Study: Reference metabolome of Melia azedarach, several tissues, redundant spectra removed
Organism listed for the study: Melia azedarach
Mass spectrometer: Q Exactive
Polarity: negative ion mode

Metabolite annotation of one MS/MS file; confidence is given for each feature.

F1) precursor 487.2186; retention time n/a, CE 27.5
487.218[1.00] = C23H35O11- (precursor)
401.183[0.03] = C19H29O9- (loss of C4H6O2)
265.093[0.21] = C10H17O8-
263.129[0.08] = C15H19O4-
239.129[0.26] = C13H19O4-
221.118[0.03]
219.139[0.03] = C14H19O2-
203.107[0.07] = C13H15O2-
195.139[0.58] = C12H19O2-
177.129[0.06] = C12H17O-
113.025[0.03] = C5H5O3-
103.040[0.27] = C4H7O3-
101.024[0.04] = C4H5O3-
89.024[0.04] = C3H5O3-
85.030[0.12] = C4H5O2-
71.014[0.09] = C3H3O2-
61.988[0.02]
59.014[0.11] = C2H3O2-
57.034[0.03] = C3H5O-
Assignment: C23H35O11-; most likely C23H36O11 as [M-H]-. No structure assigned. Confidence 0.99.

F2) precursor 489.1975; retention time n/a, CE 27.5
489.197[1.00] = C22H33O12- (precursor)
403.159[0.06]
343.139[0.05]
285.040[0.05]
284.033[0.04]
283.119[0.06] = C14H19O6-
265.092[0.12]
241.108[0.14] = C12H17O5-
223.097[0.06] = C12H15O4-
197.118[0.15] = C11H17O3-
181.087[0.05] = C10H13O3-
179.108[0.06] = C11H15O2-
137.097[0.06] = C9H13O-
116.929[0.13]
103.040[0.22] = C4H7O3-
101.024[0.07] = C4H5O3-
89.024[0.05] = C3H5O3-
85.030[0.13] = C4H5O2-
73.029[0.05] = C3H5O2-
71.014[0.10] = C3H3O2-
59.014[0.78] = C2H3O2-
57.034[0.06] = C3H5O-
Assignment: C22H33O12-; most likely C22H34O12 as [M-H]-. No structure assigned. Confidence 0.99.

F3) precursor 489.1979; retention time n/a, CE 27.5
489.197[1.00] = C22H33O12- (precursor)
445.210[0.04]
429.166[0.03]
403.161[0.08] = C18H27O10- (loss of C4H6O2)
343.140[0.05] = C16H23O8-
283.119[0.05] = C14H19O6-
265.092[0.17]
241.108[0.16] = C12H17O5-
223.097[0.05] = C12H15O4-
197.118[0.17] = C11H17O3-
181.087[0.05] = C10H13O3-
179.108[0.05] = C11H15O2-
137.097[0.05] = C9H13O-
113.025[0.04] = C5H5O3-
103.040[0.22] = C4H7O3-
101.025[0.07] = C4H5O3-
89.024[0.06] = C3H5O3-
85.029[0.18] = C4H5O2-
73.029[0.04]
71.014[0.10] = C3H3O2-
59.014[0.91] = C2H3O2-
57.034[0.06] = C3H5O-
Assignment: C22H33O12-; most likely C22H34O12 as [M-H]-. No structure assigned. Confidence 0.98.

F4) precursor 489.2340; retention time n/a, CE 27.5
429.212[0.05]
369.191[0.05]
101.024[0.03]
71.014[0.04]
59.014[1.00] = C2H3O2-
Assignment: Composition C23H37O11-; not identified further. Confidence 0.92.

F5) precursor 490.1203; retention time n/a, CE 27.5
383.135[0.12] = C18H23O9-
287.056[0.35]
179.071[1.00] = C10H11O3-
164.048[0.79] = C9H8O3-•
151.004[0.34]
135.045[0.23] = C8H7O2-
107.014[0.07]
103.040[0.04]
101.024[0.04]
85.030[0.06] = C4H5O2-
83.014[0.03]
71.014[0.05] = C3H3O2-
61.988[0.91]
59.014[0.36] = C2H3O2-
Assignment: Precursor ion composition C19H24NO14-; no structure assigned.

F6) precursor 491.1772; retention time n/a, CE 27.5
371.099[0.11] = C16H19O10-
353.087[0.03]
311.077[0.10] = C14H15O8-
281.067[0.36] = C13H13O7-
251.056[0.57] = C12H11O6-
239.056[0.07] = C11H11O6-
221.045[0.06] = C11H9O5-
209.046[0.25] = C10H9O5-
195.066[0.04]
167.035[0.17] = C8H7O4-
165.056[0.07] = C9H9O3-
150.032[0.04]
139.040[0.04] = C7H7O3-
137.061[0.04]
125.025[0.05] = C6H5O3-
123.045[0.07] = C7H7O2-
89.024[0.09] = C3H5O3-
88.988[1.00] = C2HO4-
83.014[0.04] = C4H3O2-
81.035[0.04]
60.993[0.13] = CHO3-
59.014[0.06] = C2H3O2-
Assignment: The ion is best explained as C21H31O13-.

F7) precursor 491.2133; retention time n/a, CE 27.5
448.227[0.06]
447.224[1.00] = C21H35O10- (loss of CO2)
431.227[0.05]
405.213[0.13] = C19H33O9- (loss of C3H2O3)
287.056[0.11]
225.149[0.22] = C13H21O3-
151.004[0.08]
135.045[0.06] = C8H7O2-
113.024[0.05] = C5H5O3-
101.024[0.14] = C4H5O3-
89.024[0.04]
83.014[0.04] = C4H3O2-
73.029[0.17] = C3H5O2-
71.014[0.16] = C3H3O2-
61.988[0.04]
59.014[0.71] = C2H3O2-
Assignment: C22H35O12-; most likely C22H36O12 as [M-H]-. No structure assigned. Likely class: Prenol lipids. Confidence 0.93.

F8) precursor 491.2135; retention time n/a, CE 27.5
491.213[1.00] = C22H35O12- (precursor)
473.205[0.03] = C22H33O11- (loss of H2O)
431.190[0.05]
405.176[0.06]
345.155[0.04]
285.134[0.13] = C14H21O6-
265.093[0.01]
243.124[0.35] = C12H19O5-
225.113[0.13] = C12H17O4-
199.134[0.04] = C11H19O3-
197.118[0.01] = C11H17O3-
183.103[0.20] = C10H15O3-
181.123[0.08] = C11H17O2-
169.123[0.01]
139.113[0.16] = C9H15O-
103.040[0.16] = C4H7O3-
101.024[0.02] = C4H5O3-
85.029[0.06] = C4H5O2-
73.029[0.03] = C3H5O2-
71.014[0.04] = C3H3O2-
59.014[0.27] = C2H3O2-
57.034[0.04] = C3H5O-
Assignment: Composition C22H35O12-; not identified further. Confidence 0.99.

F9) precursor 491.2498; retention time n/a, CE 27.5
447.224[0.08] = C21H35O10- (loss of C2H4O)
431.227[0.05]
413.219[0.03]
371.208[0.04] = C19H31O7-
287.129[0.04]
243.124[0.05] = C12H19O5-
120.996[0.04]
113.024[0.05] = C5H5O3-
101.024[0.06] = C4H5O3-
96.960[0.07]
89.024[0.05] = C3H5O3-
85.030[0.05] = C4H5O2-
73.030[0.05] = C3H5O2-
71.014[0.10] = C3H3O2-
61.988[0.24]
59.014[1.00] = C2H3O2-
Assignment: Composition C23H39O11-; not identified further. Confidence 0.90.

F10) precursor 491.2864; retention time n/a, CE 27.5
491.286[0.18] = C24H43O10- (precursor)
449.275[0.23] = C22H41O9- (loss of C2H2O)
431.265[0.35] = C22H39O8- (loss of C2H4O2)
377.217[0.09]
359.206[0.05]
287.223[0.05] = C16H31O4-
161.045[0.03]
113.025[0.08] = C5H5O3-
101.024[0.12] = C4H5O3-
99.009[0.05] = C4H3O3-
96.960[0.06]
89.025[0.04]
85.030[0.12] = C4H5O2-
83.014[0.05] = C4H3O2-
73.029[0.06] = C3H5O2-
71.014[0.18] = C3H3O2-
61.988[0.04]
59.014[1.00] = C2H3O2-
Assignment: Composition C24H43O10-; not identified further. Confidence 0.99.

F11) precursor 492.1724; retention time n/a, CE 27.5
448.226[0.05]
85.030[0.07] = C4H5O2-
61.988[1.00]
59.014[0.06] = C2H3O2-
Assignment: The ion is best explained as C20H30NO13-.

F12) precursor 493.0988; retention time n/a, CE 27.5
327.072[0.09]
313.056[0.04]
295.045[0.04]
265.070[0.05]
197.046[0.11] = C9H9O5-
189.056[0.04]
173.009[0.15] = C6H5O6-
153.056[0.05] = C8H9O3-
147.030[0.10] = C5H7O5-
129.019[0.47] = C5H5O4-
121.030[0.34] = C7H5O2-
111.009[0.15] = C5H3O3-
101.024[0.04]
85.030[1.00] = C4H5O2-
83.014[0.06] = C4H3O2-
71.014[0.08] = C3H3O2-
61.988[0.06]
59.014[0.24] = C2H3O2-
57.034[0.15] = C3H5O-
Assignment: C22H21O13-; most likely C22H22O13 as [M-H]-. No structure assigned. Confidence 1.00.

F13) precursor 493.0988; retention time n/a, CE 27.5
331.130[0.03]
327.073[0.05] = C14H15O9-
265.072[0.06]
251.056[0.05] = C12H11O6-
197.046[0.21] = C9H9O5-
191.020[0.03]
189.056[0.05] = C11H9O3-
173.009[0.08] = C6H5O6-
161.061[0.03]
153.056[0.07] = C8H9O3-
147.030[0.05] = C5H7O5-
129.020[0.26] = C5H5O4-
121.030[0.27] = C7H5O2-
111.009[0.14] = C5H3O3-
85.030[1.00] = C4H5O2-
83.014[0.05] = C4H3O2-
71.014[0.03]
59.014[0.05] = C2H3O2-
57.035[0.14] = C3H5O-
55.019[0.03]
Assignment: C22H21O13-; most likely C22H22O13 as [M-H]-. No structure assigned. Confidence 1.00.

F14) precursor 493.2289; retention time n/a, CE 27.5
493.234[0.37] = C22H37O12- (precursor)
391.197[0.16] = C18H31O9-
349.187[0.50]
331.176[0.22]
197.045[0.16]
187.134[0.09] = C10H19O3-
161.045[0.10] = C6H9O5-
129.019[0.35] = C5H5O4-
125.024[0.33] = C6H5O3-
121.030[0.26] = C7H5O2-
113.024[0.20] = C5H5O3-
101.024[0.42] = C4H5O3-
99.045[0.73] = C5H7O2-
89.024[0.25] = C3H5O3-
88.988[0.11] = C2HO4-
85.030[0.86] = C4H5O2-
83.014[0.10] = C4H3O2-
73.029[0.13] = C3H5O2-
71.014[0.36] = C3H3O2-
61.988[0.18]
59.014[0.98] = C2H3O2-
57.034[1.00] = C3H5O-
Assignment: Composition C22H37O12-; not identified further. Confidence 1.00.

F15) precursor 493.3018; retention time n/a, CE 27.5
493.302[1.00] = C24H45O10- (precursor)
331.249[0.06] = C18H35O5-
314.242[0.01]
313.238[0.17] = C18H33O4-
285.244[0.01] = C17H33O3-
267.233[0.01] = C17H31O2-
209.191[0.04] = C14H25O-
183.139[0.01]
181.160[0.01] = C12H21O-
119.035[0.01] = C4H7O4-
113.025[0.03] = C5H5O3-
101.024[0.06] = C4H5O3-
99.009[0.01] = C4H3O3-
95.014[0.01] = C5H3O2-
89.024[0.04] = C3H5O3-
85.029[0.04] = C4H5O2-
83.014[0.01] = C4H3O2-
73.029[0.02] = C3H5O2-
71.014[0.08] = C3H3O2-
61.988[0.01]
59.014[0.14] = C2H3O2-
57.035[0.02] = C3H5O-
Assignment: C24H45O10-; most likely C24H46O10 as [M-H]-. No structure assigned. Confidence 0.97.

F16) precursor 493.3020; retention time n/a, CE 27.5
493.302[1.00] = C24H45O10- (precursor)
475.289[0.02]
331.249[0.04]
285.244[0.01] = C17H33O3-
183.139[0.01] = C11H19O2-
125.024[0.01] = C6H5O3-
113.025[0.02] = C5H5O3-
101.024[0.05] = C4H5O3-
99.009[0.01] = C4H3O3-
95.014[0.01] = C5H3O2-
89.024[0.01] = C3H5O3-
87.009[0.01] = C3H3O3-
86.001[0.01]
85.030[0.04] = C4H5O2-
83.014[0.02] = C4H3O2-
73.030[0.02] = C3H5O2-
72.993[0.01] = C2HO3-
71.014[0.05] = C3H3O2-
61.988[0.01]
59.014[0.08] = C2H3O2-
57.034[0.01] = C3H5O-
55.019[0.01] = C3H3O-
Assignment: C24H45O10-; most likely C24H46O10 as [M-H]-. No structure assigned. Confidence 0.97.

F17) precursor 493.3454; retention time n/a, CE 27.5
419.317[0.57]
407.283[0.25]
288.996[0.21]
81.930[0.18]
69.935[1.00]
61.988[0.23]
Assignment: No annotation.

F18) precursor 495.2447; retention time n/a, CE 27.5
103.040[1.00] = C4H7O3-
87.045[0.08] = C4H7O2-
61.988[0.14]
59.014[0.61] = C2H3O2-
57.034[0.07] = C3H5O-
Assignment: Composition C22H39O12-; not identified further. Confidence 0.99.

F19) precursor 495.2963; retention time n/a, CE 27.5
495.296[1.00] = C27H43O8- (precursor)
333.243[0.12] = C21H33O3-
271.207[0.06] = C19H27O-
179.056[0.04] = C6H11O6-
161.046[0.30] = C6H9O5-
159.030[0.06] = C6H7O5-
143.035[0.05] = C6H7O4-
119.035[0.10] = C4H7O4-
113.025[0.28] = C5H5O3-
101.024[0.54] = C4H5O3-
99.009[0.07] = C4H3O3-
95.014[0.05] = C5H3O2-
89.024[0.24] = C3H5O3-
87.009[0.03] = C3H3O3-
85.030[0.27] = C4H5O2-
83.014[0.09] = C4H3O2-
73.029[0.16] = C3H5O2-
72.993[0.03] = C2HO3-
71.014[0.63] = C3H3O2-
59.014[0.53] = C2H3O2-
58.006[0.02]
57.034[0.04] = C3H5O-
Assignment: C27H43O8-; most likely C27H44O8 as [M-H]-. No structure assigned. Confidence 0.98.

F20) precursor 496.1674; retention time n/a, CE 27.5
464.183[0.04]
433.171[0.15]
401.145[0.08] = C18H25O10- (loss of CH5NO4)
265.093[0.19] = C10H17O8-
153.056[0.10] = C8H9O3-
103.040[0.07] = C4H7O3-
101.024[0.04]
89.024[0.03]
85.030[0.04] = C4H5O2-
71.014[0.05] = C3H3O2-
61.988[1.00]
59.014[0.12] = C2H3O2-
Assignment: Formula only (level 4): ion C19H30NO14-; adduct uncertain.

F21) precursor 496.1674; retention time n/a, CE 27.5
464.183[0.04]
433.171[0.15]
401.145[0.08] = C18H25O10- (loss of CH5NO4)
265.093[0.19] = C10H17O8-
153.056[0.10] = C8H9O3-
103.040[0.07] = C4H7O3-
101.024[0.04]
89.024[0.03]
85.030[0.04] = C4H5O2-
71.014[0.05] = C3H3O2-
61.988[1.00]
59.014[0.12] = C2H3O2-
Assignment: The ion is best explained as C19H30NO14-.

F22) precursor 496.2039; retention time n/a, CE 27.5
433.208[0.55]
227.129[0.04]
199.134[0.07] = C11H19O3-
185.118[0.16] = C10H17O3-
103.040[0.10] = C4H7O3-
85.029[0.05] = C4H5O2-
71.014[0.03]
61.988[1.00]
59.014[0.07] = C2H3O2-
Assignment: Precursor ion composition C20H34NO13-; no structure assigned.

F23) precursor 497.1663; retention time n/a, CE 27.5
453.210[0.05]
329.233[0.15]
265.092[0.10]
249.113[0.17] = C14H17O4-
247.134[0.04] = C15H19O3-
229.124[0.21] = C15H17O2-
211.133[0.08]
205.123[0.42] = C13H17O2-
187.113[0.32] = C13H15O-
185.134[0.06] = C14H17-
161.134[0.42] = C12H17-
161.046[0.05] = C6H9O5-
113.025[0.08] = C5H5O3-
103.040[0.05] = C4H7O3-
101.024[0.24] = C4H5O3-
89.024[0.05] = C3H5O3-
85.030[0.13] = C4H5O2-
83.014[0.11] = C4H3O2-
73.029[0.36] = C3H5O2-
71.014[0.34] = C3H3O2-
61.988[0.15]
59.014[1.00] = C2H3O2-
Assignment: Composition C23H29O12-; not identified further. Confidence 0.92.

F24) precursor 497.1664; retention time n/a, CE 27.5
497.166[0.35] = C23H29O12- (precursor)
419.152[0.03]
335.113[0.16]
325.093[0.09] = C15H17O8-
189.077[0.30] = C8H13O5-
171.066[0.17] = C8H11O4-
163.040[1.00] = C9H7O3-
145.029[0.08] = C9H5O2-
127.076[0.27] = C7H11O2-
119.050[0.98] = C8H7O-
61.988[0.18]
59.014[0.07] = C2H3O2-
Assignment: Composition C23H29O12-; not identified further. Likely class: Organooxygen compounds. Confidence 1.00.

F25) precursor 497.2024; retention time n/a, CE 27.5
454.215[0.06]
453.213[1.00] = C23H33O9- (loss of CO2)
411.202[0.26] = C21H31O8- (loss of C3H2O3)
393.193[0.06] = C21H29O7-
249.149[0.32] = C15H21O3-
231.139[0.16] = C15H19O2-
101.024[0.06] = C4H5O3-
89.024[0.03]
85.030[0.04]
73.029[0.06] = C3H5O2-
71.014[0.09] = C3H3O2-
61.988[0.08]
59.014[0.28] = C2H3O2-
Assignment: C24H33O11-; most likely C24H34O11 as [M-H]-. No structure assigned. Likely class: Prenol lipids. Confidence 0.95.
